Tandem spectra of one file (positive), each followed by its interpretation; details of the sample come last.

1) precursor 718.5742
184.0734 100 C5H15NO4P+
57.0707 18 C4H9+
71.0862 18 C5H11+
85.1018 12 C6H13+
57.0343 7 C3H5O+
86.0970 6 C5H12N+
Interpretation: Lipid: PC O-32:1 (C40H80NO7P, [M+H]+). Only the total of carbons and double bonds is known. Observed at 1230 s.

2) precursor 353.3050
69.0706 100 C5H9+
83.0861 95 C6H11+
97.1017 75 C7H13+
95.0860 66 C7H11+
109.1017 55 C8H13+
353.3053 55 precursor
57.0706 47 C4H9+
81.0705 41 C6H9+
55.0550 41 C4H7+
57.0343 38 C3H5O+
121.1015 32 C9H13+
135.1171 31 C10H15+
71.0863 30 C5H11+
67.0550 28 C5H7+
123.1171 25 C9H15+
111.1174 20 C8H15+
107.0861 17 C8H11+
85.1019 16 C6H13+
149.1330 16 C11H17+
79.0550 14 C6H7+
93.0705 13 C7H9+
85.0653 12 C5H9O+
Interpretation: Composition C22H41O3+; not identified further. Observed at 1232 s.

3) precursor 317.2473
317.2478 100 precursor
161.1328 29 C12H17+
285.2217 28 C20H29O+
133.1015 28 C10H13+
81.0705 27 C6H9+
95.0861 27 C7H11+
175.1486 25 C13H19+
135.1172 25 C10H15+
147.1173 25 C11H15+
121.1017 24 C9H13+
109.1021 22 C8H13+
119.0859 19 C9H11+
267.2099 18
91.0551 16 C7H7+
159.1177 15 C12H15+
243.2125 15 C18H27+
107.0864 14 C8H11+
105.0709 14 C8H9+
201.1648 14 C15H21+
67.0552 13 C5H7+
123.1178 13 C9H15+
187.1493 13 C14H19+
Interpretation: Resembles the [M+H]+ spectrum of FA 20:5 ethyl ester (m/z 331.2632); the precursor differs by -CH2. That gives C21H32O2 ([M+H]+). Reads as one CH2 fewer (demethylated form or lower homolog). Observed at 1234 s.

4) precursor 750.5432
184.0735 100 C5H15NO4P+
67.0549 41 C5H7+
93.0703 40 C7H9+
294.3153 40
81.0704 36 C6H9+
95.0861 36 C7H11+
119.0858 35 C9H11+
91.0548 33 C7H7+
392.2939 32 C20H43NO4P+
79.0549 31 C6H7+
131.0860 30 C10H11+
359.2578 30
107.0859 27 C8H11+
121.1015 25 C9H13+
133.1014 25 C10H13+
129.0551 24 C6H9O3+
145.1013 23 C11H13+
117.0703 22 C9H9+
105.0704 19 C8H9+
109.1020 18 C8H13+
97.0657 17 C6H9O+
185.0778 17
Interpretation: Composition C43H77NO7P+; not identified further. Observed at 1235 s.

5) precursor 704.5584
57.0707 100 C4H9+
71.0862 98 C5H11+
85.1019 71 C6H13+
184.0735 55 C5H15NO4P+
57.0343 37 C3H5O+
95.0861 11 C7H11+
83.0862 11 C6H11+
280.2635 11
97.1017 9 C7H13+
69.0706 8 C5H9+
109.1020 8 C8H13+
99.1171 7 C7H15+
92.0370 6
111.1170 6 C8H15+
563.5306 5
81.0706 5 C6H9+
149.1325 4
313.2758 4
100.8770 3
353.0352 3
Interpretation: ether phosphatidylcholine; PC O-31:1; C39H78NO7P; [M+H]+. Only the total of carbons and double bonds is known. Observed at 1236 s.

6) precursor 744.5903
83.0861 100 C6H11+
97.1016 92 C7H13+
69.0706 81 C5H9+
57.0707 54 C4H9+
95.0860 49 C7H11+
603.5345 40
111.1172 40 C8H15+
81.0705 38 C6H9+
71.0862 37 C5H11+
55.0550 30 C4H7+
109.1016 29 C8H13+
85.1017 27 C6H13+
265.2526 27
184.0735 27 C5H15NO4P+
353.3054 26 C22H41O3+
121.1014 21 C9H13+
67.0549 20 C5H7+
135.1170 19 C10H15+
308.2954 18 C20H38NO+
57.0343 16 C3H5O+
123.1170 14 C9H15+
339.2899 11 C21H39O3+
Interpretation: Likely formula C42H82NO7P ([M+H]+, ion C42H83NO7P+). Observed at 1238 s.

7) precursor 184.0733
184.0735 100 precursor
86.0970 37 C5H12N+
125.0001 22 C2H6O4P+
60.0815 9 C3H10N+
Interpretation: Composition C5H15NO4P+; not identified further. May be an in-source fragment. Observed at 1248 s.

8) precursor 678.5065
57.0707 100 C4H9+
71.0863 82 C5H11+
537.4877 82
95.0861 62 C7H11+
85.1019 55 C6H13+
81.0706 47 C6H9+
109.1016 47 C8H13+
83.0862 44 C6H11+
97.1018 38 C7H13+
184.0743 32 C5H15NO4P+
69.0706 25 C5H9+
123.1171 25 C9H15+
111.1171 20 C8H15+
57.0344 17 C3H5O+
67.0550 15 C5H7+
137.1327 14 C10H17+
55.0551 11 C4H7+
268.2651 8 C17H34NO+
239.2380 7 C16H31O+
313.2734 6
125.1328 5 C9H17+
355.8946 5
Interpretation: Composition C36H73NO8P+; not identified further. Likely class: Glycerophospholipids. Observed at 1248 s.

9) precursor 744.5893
83.0862 100 C6H11+
97.1017 95 C7H13+
69.0706 92 C5H9+
57.0707 67 C4H9+
95.0860 49 C7H11+
81.0705 48 C6H9+
603.5341 47
184.0735 47 C5H15NO4P+
71.0863 40 C5H11+
111.1172 37 C8H15+
55.0550 36 C4H7+
109.1016 34 C8H13+
353.3051 31
85.1018 28 C6H13+
265.2526 26
67.0550 25 C5H7+
135.1169 24 C10H15+
121.1016 22 C9H13+
57.0343 21 C3H5O+
308.2950 20 C20H38NO+
123.1171 15 C9H15+
149.1324 11 C11H17+
Interpretation: Likely formula C42H82NO7P ([M+H]+, ion C42H83NO7P+). Observed at 1249 s.

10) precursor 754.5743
363.2897 100 C23H39O3+
95.0860 52 C7H11+
81.0705 49 C6H9+
67.0550 39 C5H7+
294.3155 28
93.0704 27 C7H9+
109.1016 26 C8H13+
392.2925 26 C24H40O4+•
69.0706 22 C5H9+
121.1015 21 C9H13+
107.0860 18 C8H11+
79.0549 16 C6H7+
83.0862 14 C6H11+
55.0550 12 C4H7+
184.0732 12 C5H15NO4P+
57.0707 10 C4H9+
135.1172 10 C10H15+
119.0858 10 C9H11+
91.0548 10 C7H7+
133.1014 9 C10H13+
123.1171 9 C9H15+
97.0654 9 C6H9O+
Interpretation: Composition C43H81NO7P+; not identified further. Observed at 1249 s.

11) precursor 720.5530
57.0707 100 C4H9+
71.0862 94 C5H11+
85.1018 68 C6H13+
184.0734 65 C5H15NO4P+
95.0861 53 C7H11+
579.5336 41
83.0861 40 C6H11+
97.1017 33 C7H13+
57.0343 31 C3H5O+
81.0705 31 C6H9+
109.1016 30 C8H13+
123.1169 16 C9H15+
69.0706 13 C5H9+
296.2947 13
327.2902 11 C20H39O3+
111.1173 11 C8H15+
67.0549 11 C5H7+
137.1328 9 C10H17+
185.0769 7
55.0550 6 C4H7+
99.1174 5 C7H15+
253.2534 5 C17H33O+
Interpretation: Composition C39H79NO8P+; not identified further. Observed at 1250 s.

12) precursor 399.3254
399.3259 100 precursor
245.1541 25 C16H21O2+
381.3162 18 C27H41O+
97.1017 12 C7H13+
227.1433 9 C16H19O+
191.1072 9 C12H15O2+
111.1171 9 C8H15+
184.0733 8
71.0862 8 C5H11+
57.0706 8 C4H9+
69.0706 8 C5H9+
83.0861 7 C6H11+
363.3043 7
287.2005 6
215.1438 6 C15H19O+
233.1539 6 C15H21O2+
201.1270 6
175.1114 6
213.1281 5 C15H17O+
85.1016 5 C6H13+
173.0961 5 C12H13O+
273.1846 5
Interpretation: Level 4: C27H43O2+. Observed at 1253 s.

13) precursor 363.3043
363.3048 100 precursor
157.1014 15 C12H13+
223.1482 13 C17H19+
209.1329 12 C16H17+
195.1167 9 C15H15+
211.1476 8
250.1713 7
251.1796 5 C19H23+
197.1335 5 C15H17+
69.0706 5 C5H9+
81.0705 5 C6H9+
95.0861 5 C7H11+
237.1639 4 C18H21+
183.1170 3 C14H15+
83.0861 3 C6H11+
97.1015 3 C7H13+
109.1017 2 C8H13+
155.0857 2 C12H11+
171.1170 2 C13H15+
348.2832 2 C26H36+•
67.0549 2 C5H7+
121.1017 2 C9H13+
Interpretation: Composition C27H39+; not identified further. Observed at 1255 s.

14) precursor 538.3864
397.3678 100
57.0706 40 C4H9+
71.0862 32 C5H11+
85.1019 23 C6H13+
95.0862 23 C7H11+
81.0705 16 C6H9+
97.1019 14 C7H13+
109.1016 12 C8H13+
83.0861 11 C6H11+
123.1171 9 C9H15+
57.0342 9 C3H5O+
69.0706 8 C5H9+
67.0550 7 C5H7+
341.3398 6
111.1175 4 C8H15+
55.0552 4
476.2469 4
103.0755 3
184.0743 3
304.9890 3
137.1321 3
62.0607 3
Interpretation: LPE 22:0, C27H56NO7P, [M+H]+; lysophosphatidylethanolamine by its class-specific fragments. Branching and the place of the chain on the backbone are not determined. Observed at 1255 s.

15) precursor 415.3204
81.0705 100 C6H9+
397.3100 18
415.3209 13 precursor
95.0860 8 C7H11+
379.2997 8
69.0706 7 C5H9+
71.0863 7 C5H11+
57.0708 7 C4H9+
107.0859 6 C8H11+
109.1016 6 C8H13+
97.1018 6 C7H13+
219.2111 6 C16H27+
83.0861 5 C6H11+
191.1070 5 C12H15O2+
243.1384 5 C16H19O2+
173.0965 4 C12H13O+
145.1014 4 C11H13+
119.0862 4 C9H11+
157.1011 4 C12H13+
161.0959 4
121.1015 4
55.0550 4
Interpretation: Composition C27H43O3+; not identified further. Observed at 1257 s.

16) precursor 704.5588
57.0707 100 C4H9+
71.0862 84 C5H11+
85.1018 56 C6H13+
57.0343 37 C3H5O+
95.0860 19 C7H11+
81.0705 15 C6H9+
69.0706 13 C5H9+
563.4994 13
83.0861 12 C6H11+
97.1016 11 C7H13+
109.1016 9 C8H13+
184.0740 9 C5H15NO4P+
123.1171 7 C9H15+
67.0550 7 C5H7+
121.1012 6 C9H13+
280.2637 6 C18H34NO+
111.1173 5 C8H15+
55.0550 4 C4H7+
135.1171 4 C10H15+
137.1322 4
99.1173 3
Interpretation: Composition C39H79NO7P+; not identified further. Likely class: Glycerophospholipids. Observed at 1257 s.

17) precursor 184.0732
184.0735 100 precursor
86.0970 37 C5H12N+
125.0001 22 C2H6O4P+
60.0815 8 C3H10N+
Interpretation: Composition C5H15NO4P+; not identified further. May be an in-source fragment. Observed at 1258 s.

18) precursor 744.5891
83.0861 100 C6H11+
184.0734 94 C5H15NO4P+
69.0706 92 C5H9+
97.1016 88 C7H13+
57.0707 64 C4H9+
95.0860 49 C7H11+
81.0704 47 C6H9+
71.0862 45 C5H11+
603.5349 38
111.1172 37 C8H15+
55.0551 36 C4H7+
109.1015 31 C8H13+
353.3047 29
265.2526 28
121.1014 24 C9H13+
85.1017 24 C6H13+
57.0343 22 C3H5O+
67.0550 22 C5H7+
135.1169 20 C10H15+
308.2953 17 C20H38NO+
107.0861 12 C8H11+
123.1171 11 C9H15+
Interpretation: ether phosphatidylcholine; PC O-34:2; C42H82NO7P; [M+H]+. Sum composition; the individual chains are not resolved. Observed at 1260 s.

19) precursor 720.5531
57.0707 100 C4H9+
71.0862 84 C5H11+
85.1017 58 C6H13+
184.0735 50 C5H15NO4P+
95.0860 48 C7H11+
579.5334 45
97.1017 43 C7H13+
81.0705 38 C6H9+
83.0861 36 C6H11+
109.1015 35 C8H13+
57.0343 27 C3H5O+
123.1171 22 C9H15+
69.0705 18 C5H9+
111.1174 12 C8H15+
327.2919 11 C20H39O3+
296.2942 11
67.0550 10 C5H7+
137.1326 8 C10H17+
55.0551 7 C4H7+
151.1485 6 C11H19+
185.0769 6
99.1172 5 C7H15+
Interpretation: Composition C39H79NO8P+; not identified further. Likely class: Glycerophospholipids. Observed at 1261 s.

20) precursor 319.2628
121.1015 100 C9H13+
319.2634 90 precursor
149.1327 70 C11H17+
163.1483 69 C12H19+
135.1170 64 C10H15+
81.0705 58 C6H9+
95.0860 55 C7H11+
107.0859 47 C8H11+
93.0704 43 C7H9+
109.1016 41 C8H13+
67.0549 33 C5H7+
177.1639 30 C13H21+
79.0548 20 C6H7+
123.1171 16 C9H15+
133.1015 15 C10H13+
287.2379 14
119.0857 13 C9H11+
147.1175 12 C11H15+
69.0706 11 C5H9+
97.1016 11 C7H13+
83.0861 11 C6H11+
263.2008 11
Interpretation: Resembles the [M+H]+ spectrum of FA 18:4 ethyl ester (m/z 305.2475); the precursor differs by +CH2. Ion C21H35O2+, neutral C21H34O2. Likely change: one more CH2 (methylated form or homolog). The link is tentative. Observed at 1262 s.

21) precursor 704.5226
57.0707 100 C4H9+
71.0862 88 C5H11+
85.1018 65 C6H13+
57.0343 39 C3H5O+
95.0861 22 C7H11+
81.0705 19 C6H9+
563.5005 18
83.0861 17 C6H11+
69.0705 15 C5H9+
97.1016 15 C7H13+
109.1016 11 C8H13+
111.1174 10 C8H15+
123.1172 9 C9H15+
67.0550 8 C5H7+
121.1015 8 C9H13+
184.0732 7 C5H15NO4P+
135.1171 7 C10H15+
265.2517 6
280.2622 5
55.0550 5 C4H7+
137.1326 5 C10H17+
99.1174 5 C7H15+
Interpretation: Composition C38H75NO8P+; not identified further. Observed at 1263 s.

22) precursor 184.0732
184.0734 100 precursor
86.0970 38 C5H12N+
125.0000 21 C2H6O4P+
60.0815 9 C3H10N+
104.1074 1
Interpretation: Composition C5H15NO4P+; not identified further. May be an in-source fragment. Observed at 1268 s.

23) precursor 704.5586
57.0707 100 C4H9+
71.0862 89 C5H11+
85.1018 63 C6H13+
57.0343 37 C3H5O+
95.0860 25 C7H11+
83.0862 21 C6H11+
69.0706 20 C5H9+
81.0705 18 C6H9+
97.1016 18 C7H13+
563.5011 17
109.1016 15 C8H13+
67.0549 8 C5H7+
111.1173 8 C8H15+
123.1169 6 C9H15+
121.1015 6 C9H13+
184.0735 6 C5H15NO4P+
55.0550 6 C4H7+
280.2635 6
135.1171 6 C10H15+
137.1327 5 C10H17+
265.2534 5 C18H33O+
99.1172 4
Interpretation: Composition C39H79NO7P+; not identified further. Observed at 1268 s.

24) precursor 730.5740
184.0735 100 C5H15NO4P+
83.0861 23 C6H11+
97.1017 21 C7H13+
69.0706 20 C5H9+
339.2897 20 C21H39O3+
57.0707 16 C4H9+
111.1172 10 C8H15+
71.0863 10 C5H11+
55.0550 9 C4H7+
95.0861 9 C7H11+
81.0705 8 C6H9+
57.0343 8 C3H5O+
85.1019 6 C6H13+
109.1015 5 C8H13+
86.0970 5 C5H12N+
67.0549 4 C5H7+
392.2924 4
294.3148 3
135.1168 3
Interpretation: Composition C41H81NO7P+; not identified further. Observed at 1269 s.

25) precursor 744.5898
184.0734 100 C5H15NO4P+
83.0862 18 C6H11+
69.0706 16 C5H9+
97.1017 15 C7H13+
57.0707 10 C4H9+
71.0863 8 C5H11+
95.0861 8 C7H11+
111.1173 8 C8H15+
603.5329 8
81.0705 7 C6H9+
353.3053 7 C22H41O3+
55.0550 6 C4H7+
109.1017 6 C8H13+
86.0970 5 C5H12N+
85.1017 5 C6H13+
265.2530 5 C18H33O+
308.2950 4
121.1015 4 C9H13+
67.0549 4 C5H7+
135.1169 4
Interpretation: [M+H]+ of PC O-34:2, C42H82NO7P (rule-based lipid annotation). Sum composition; the individual chains are not resolved. Observed at 1271 s.

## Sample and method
Organism or sample type: Caenorhabditis elegans
MS platform: Q Exactive HF
Study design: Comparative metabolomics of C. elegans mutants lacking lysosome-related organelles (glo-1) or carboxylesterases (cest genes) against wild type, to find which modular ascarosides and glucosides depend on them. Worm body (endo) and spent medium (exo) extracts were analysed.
Sample metadata: material: worm body (endo-metabolome); method: MS2 acquisition: top5; genotype: glo-1 null mutant
Study: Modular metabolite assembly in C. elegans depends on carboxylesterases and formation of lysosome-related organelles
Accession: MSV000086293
